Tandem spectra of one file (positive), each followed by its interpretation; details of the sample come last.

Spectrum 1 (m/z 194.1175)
very strong (over 50%): [89.0597,194.1173 [C11H16NO2+ (precursor)]]
strong (15 to 50%): [133.0859,135.0437 [C8H7O2+ (C3H9N lost)],153.0616,176.1069 [C11H14NO+ (H2O lost)]]
medium (4 to 15%): [126.0770,148.1118 [C10H14N+ (CH2O2 lost)],149.0598 [C9H9O2+ (C2H7N lost)],152.0566,153.0414,154.0724]
weak (up to 4%): [107.0707,186.9068]
Identity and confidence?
Composition C11H16NO2+; not identified further. Retention 3.2 min.
Possible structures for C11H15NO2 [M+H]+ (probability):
  0.04 3,4-Methylenedioxy-N-methylamphetamine (MDMA), CNC(C)Cc1ccc2c(c1)OCO2
  0.04 1,3-Benzodioxolylbutanamine, CCC(N)Cc1ccc2c(c1)OCO2
  0.03 3,4-Methylenedioxyphentermine, CC(C)(N)Cc1ccc2c(c1)OCO2
  0.89 other

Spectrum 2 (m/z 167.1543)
very strong (over 50%): [167.1543 [C10H19N2+ (precursor)]]
medium (4 to 15%): [125.1072 [C7H13N2+ (C3H6 lost)],139.1231 [C8H15N2+ (C2H4 lost)]]
weak (up to 4%): [89.0599,96.0805 [C6H10N+ (C4H9N lost)],121.0841,122.0960 [C8H12N+ (C2H7N lost)],124.0866,124.1124 [C8H14N+ (C2H5N lost)],125.0712,125.0822,125.0904,126.0548,126.1109,126.1277 [C8H16N+ (C2H3N lost)],138.1153,150.0554]
Identity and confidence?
Composition C10H19N2+; not identified further. Retention 3.2 min.

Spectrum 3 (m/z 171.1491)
very strong (over 50%): [100.1121 [C6H14N+ (C3H5NO lost)]]
strong (15 to 50%): [89.0710 [C3H9N2O+ (C6H10 lost)],130.1589,171.1491 [C9H19N2O+ (precursor)]]
medium (4 to 15%): [83.0858 [C6H11+ (C3H8N2O lost)],101.1156]
What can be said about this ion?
Ion C9H19N2O+, likely [M+H]+ of C9H18N2O; structure open. Retention 3.4 min.
Possible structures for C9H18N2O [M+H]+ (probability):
  0.16 1-Cyclohexyl-3-ethylurea, CCNC(=O)NC1CCCCC1
  0.07 2-amino-N-cyclohexylpropanamide, CC(N)C(=O)NC1CCCCC1
  0.77 other

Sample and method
Organism: Homo sapiens
MS platform: Q Exactive
Study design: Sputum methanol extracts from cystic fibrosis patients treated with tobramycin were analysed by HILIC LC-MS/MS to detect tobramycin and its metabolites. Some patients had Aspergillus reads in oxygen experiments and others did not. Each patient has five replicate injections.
Method: HILIC positive DDA Q Exactive
Aspergillus reads: absent
Material: sputum
Treatment: tobramycin
Extract: methanol, then water/methanol 4:1
Clinical group: cystic fibrosis
Data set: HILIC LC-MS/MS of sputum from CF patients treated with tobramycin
